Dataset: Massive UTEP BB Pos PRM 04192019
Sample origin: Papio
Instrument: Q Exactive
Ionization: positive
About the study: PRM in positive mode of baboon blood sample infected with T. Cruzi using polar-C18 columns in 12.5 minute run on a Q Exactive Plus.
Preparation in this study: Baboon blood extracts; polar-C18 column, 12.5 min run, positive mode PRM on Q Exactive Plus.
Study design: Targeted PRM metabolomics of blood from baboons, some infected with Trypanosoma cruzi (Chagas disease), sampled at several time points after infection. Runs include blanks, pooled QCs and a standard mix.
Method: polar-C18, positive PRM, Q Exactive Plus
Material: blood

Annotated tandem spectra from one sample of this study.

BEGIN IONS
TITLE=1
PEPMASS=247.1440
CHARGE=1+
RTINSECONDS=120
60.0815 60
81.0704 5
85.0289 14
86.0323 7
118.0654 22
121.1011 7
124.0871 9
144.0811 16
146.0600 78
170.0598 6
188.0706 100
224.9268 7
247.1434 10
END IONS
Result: Hypaphorine, C14H18N2O2, [M+H]+, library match (level 2). SMILES C[N+](C)(C)C(Cc1c[nH]c2ccccc12)C(=O)[O-]

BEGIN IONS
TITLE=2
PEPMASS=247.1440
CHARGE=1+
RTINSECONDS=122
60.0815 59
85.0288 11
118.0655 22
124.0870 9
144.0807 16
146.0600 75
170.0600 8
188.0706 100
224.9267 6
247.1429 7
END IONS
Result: C14H18N2O2, seen as [M+H]+. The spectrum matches Hypaphorine, C[N+](C)(C)C(Cc1c[nH]c2ccccc12)C(=O)[O-] (MSI level 2).

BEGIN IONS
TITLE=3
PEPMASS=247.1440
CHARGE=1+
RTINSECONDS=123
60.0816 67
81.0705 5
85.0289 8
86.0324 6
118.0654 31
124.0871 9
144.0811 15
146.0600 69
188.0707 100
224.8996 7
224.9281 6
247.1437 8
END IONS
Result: Hypaphorine, C14H18N2O2, [M+H]+, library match (level 2). SMILES C[N+](C)(C)C(Cc1c[nH]c2ccccc12)C(=O)[O-]

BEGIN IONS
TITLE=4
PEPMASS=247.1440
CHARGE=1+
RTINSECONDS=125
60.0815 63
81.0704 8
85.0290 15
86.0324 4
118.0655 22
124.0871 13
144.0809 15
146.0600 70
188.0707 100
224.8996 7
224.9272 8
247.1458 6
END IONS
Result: C14H18N2O2, [M+H]+: Hypaphorine or an isomer (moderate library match). C[N+](C)(C)C(Cc1c[nH]c2ccccc12)C(=O)[O-]

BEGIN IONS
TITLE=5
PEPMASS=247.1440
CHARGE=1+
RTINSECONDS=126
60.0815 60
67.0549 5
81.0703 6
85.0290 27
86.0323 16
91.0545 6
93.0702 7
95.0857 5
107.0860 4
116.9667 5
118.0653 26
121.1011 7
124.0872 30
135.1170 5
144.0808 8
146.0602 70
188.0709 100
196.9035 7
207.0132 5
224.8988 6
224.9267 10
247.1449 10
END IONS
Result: [M+H]+ of C14H18N2O2. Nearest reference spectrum Hypaphorine, c1(CC(C(=O)[O-])[N+](C)(C)C)c[nH]c2ccccc12; the fit is partial, so an isomer is as likely.

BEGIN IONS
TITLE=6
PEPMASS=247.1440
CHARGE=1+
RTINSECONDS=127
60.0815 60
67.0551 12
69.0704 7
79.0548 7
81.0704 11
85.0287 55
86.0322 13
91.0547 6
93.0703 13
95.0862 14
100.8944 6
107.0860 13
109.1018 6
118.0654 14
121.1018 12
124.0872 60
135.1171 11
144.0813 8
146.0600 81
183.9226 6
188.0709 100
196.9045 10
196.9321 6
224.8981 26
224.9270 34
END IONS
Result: Composition C14H19N2O2+; not identified further.

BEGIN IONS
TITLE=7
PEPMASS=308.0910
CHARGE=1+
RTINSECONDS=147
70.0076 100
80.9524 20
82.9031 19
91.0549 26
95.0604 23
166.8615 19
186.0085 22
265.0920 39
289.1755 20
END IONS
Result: Not annotated.

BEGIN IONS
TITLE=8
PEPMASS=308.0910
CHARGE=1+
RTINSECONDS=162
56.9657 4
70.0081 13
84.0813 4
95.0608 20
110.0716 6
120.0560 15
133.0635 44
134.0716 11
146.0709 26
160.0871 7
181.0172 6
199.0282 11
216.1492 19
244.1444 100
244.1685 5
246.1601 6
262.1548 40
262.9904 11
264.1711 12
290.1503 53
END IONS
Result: Not annotated.

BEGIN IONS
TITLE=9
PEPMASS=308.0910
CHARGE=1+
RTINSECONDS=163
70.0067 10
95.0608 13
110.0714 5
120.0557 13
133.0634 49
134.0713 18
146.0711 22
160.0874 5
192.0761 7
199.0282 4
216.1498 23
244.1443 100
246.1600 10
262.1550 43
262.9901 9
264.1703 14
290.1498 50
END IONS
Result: No confident match or formula.

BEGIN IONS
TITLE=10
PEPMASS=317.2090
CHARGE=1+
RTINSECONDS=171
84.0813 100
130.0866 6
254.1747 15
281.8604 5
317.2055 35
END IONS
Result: C15H29N2O5+; most likely C15H28N2O5 as [M+H]+. No structure assigned. Class: Carboxylic acids and derivatives.
Chance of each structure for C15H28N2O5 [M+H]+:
  9-[[(5S)-5-amino-5-carboxypentyl]amino]-9-oxononanoic acid, NC(CCCCNC(=O)CCCCCCCC(=O)O)C(=O)O: 34%
  9-[[(1S)-5-amino-1-carboxypentyl]amino]-9-oxononanoic acid, NCCCCC(NC(=O)CCCCCCCC(=O)O)C(=O)O (in silico): 13%
  not listed: 53%

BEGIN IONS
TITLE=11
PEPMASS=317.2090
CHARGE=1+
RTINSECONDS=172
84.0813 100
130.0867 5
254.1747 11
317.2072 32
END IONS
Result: C15H29N2O5+; most likely C15H28N2O5 as [M+H]+. No structure assigned.
Chance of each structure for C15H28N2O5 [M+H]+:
  9-[[(5S)-5-amino-5-carboxypentyl]amino]-9-oxononanoic acid, NC(CCCCNC(=O)CCCCCCCC(=O)O)C(=O)O: 34%
  9-[[(1S)-5-amino-1-carboxypentyl]amino]-9-oxononanoic acid, NCCCCC(NC(=O)CCCCCCCC(=O)O)C(=O)O (in silico): 13%
  not listed: 53%

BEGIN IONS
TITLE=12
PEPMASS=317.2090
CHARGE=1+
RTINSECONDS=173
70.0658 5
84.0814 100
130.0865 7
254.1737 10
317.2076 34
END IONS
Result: C15H29N2O5+; most likely C15H28N2O5 as [M+H]+. No structure assigned.
Chance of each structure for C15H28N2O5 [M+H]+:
  9-[[(5S)-5-amino-5-carboxypentyl]amino]-9-oxononanoic acid, NC(CCCCNC(=O)CCCCCCCC(=O)O)C(=O)O: 34%
  9-[[(1S)-5-amino-1-carboxypentyl]amino]-9-oxononanoic acid, NCCCCC(NC(=O)CCCCCCCC(=O)O)C(=O)O (in silico): 13%
  not listed: 53%

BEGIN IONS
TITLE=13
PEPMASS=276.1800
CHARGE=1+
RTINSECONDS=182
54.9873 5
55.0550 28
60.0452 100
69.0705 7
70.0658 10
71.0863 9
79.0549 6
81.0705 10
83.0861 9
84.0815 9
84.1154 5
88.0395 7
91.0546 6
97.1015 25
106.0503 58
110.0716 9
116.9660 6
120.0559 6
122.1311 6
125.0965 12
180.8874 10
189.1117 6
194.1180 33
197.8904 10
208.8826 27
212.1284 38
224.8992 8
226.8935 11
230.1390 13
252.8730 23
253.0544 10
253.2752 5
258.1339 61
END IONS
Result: C13H26NO5+; most likely C13H25NO5 as [M+H]+. No structure assigned.
Chance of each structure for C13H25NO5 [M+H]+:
  3-hydroxydecanoyl serine, CCCCCCCC(O)CC(=O)NC(CO)C(=O)O: 23%
  not listed: 77%

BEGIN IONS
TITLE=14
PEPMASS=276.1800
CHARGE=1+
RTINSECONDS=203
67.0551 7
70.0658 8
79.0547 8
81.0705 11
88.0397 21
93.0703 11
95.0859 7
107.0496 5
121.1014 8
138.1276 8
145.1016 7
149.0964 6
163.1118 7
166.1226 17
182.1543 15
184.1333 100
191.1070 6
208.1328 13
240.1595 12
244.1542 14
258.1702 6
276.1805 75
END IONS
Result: C13H26NO5+; most likely C13H25NO5 as [M+H]+. No structure assigned.

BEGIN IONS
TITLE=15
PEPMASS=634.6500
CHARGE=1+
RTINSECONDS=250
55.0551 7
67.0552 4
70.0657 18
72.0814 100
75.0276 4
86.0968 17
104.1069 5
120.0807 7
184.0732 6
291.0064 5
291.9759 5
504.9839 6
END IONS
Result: Precursor ion composition C42H84NO2+; no structure assigned.

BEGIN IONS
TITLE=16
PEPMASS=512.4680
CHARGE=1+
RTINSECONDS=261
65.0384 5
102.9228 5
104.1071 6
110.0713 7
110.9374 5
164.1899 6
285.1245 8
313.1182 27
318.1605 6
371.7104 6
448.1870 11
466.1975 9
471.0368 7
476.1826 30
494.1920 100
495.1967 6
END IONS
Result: Unassigned.

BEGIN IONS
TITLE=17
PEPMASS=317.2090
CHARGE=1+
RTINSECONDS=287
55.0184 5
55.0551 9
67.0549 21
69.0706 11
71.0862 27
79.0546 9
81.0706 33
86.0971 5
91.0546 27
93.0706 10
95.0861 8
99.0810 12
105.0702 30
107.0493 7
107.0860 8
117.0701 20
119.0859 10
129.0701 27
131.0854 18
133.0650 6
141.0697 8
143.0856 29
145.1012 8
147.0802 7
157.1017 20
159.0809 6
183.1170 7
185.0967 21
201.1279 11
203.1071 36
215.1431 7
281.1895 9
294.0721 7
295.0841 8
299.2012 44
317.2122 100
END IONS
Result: Level 4: C20H29O3+.

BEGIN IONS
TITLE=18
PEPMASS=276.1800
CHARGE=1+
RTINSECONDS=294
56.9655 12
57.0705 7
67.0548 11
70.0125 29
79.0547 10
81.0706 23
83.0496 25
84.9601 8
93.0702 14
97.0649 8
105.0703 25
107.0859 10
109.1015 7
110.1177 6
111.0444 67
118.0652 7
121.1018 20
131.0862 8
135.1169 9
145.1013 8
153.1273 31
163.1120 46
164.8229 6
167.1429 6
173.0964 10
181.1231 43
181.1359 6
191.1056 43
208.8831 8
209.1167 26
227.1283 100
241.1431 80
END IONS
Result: C13H26NO5+; most likely C13H22O5 as [M+NH4]+. No structure assigned.
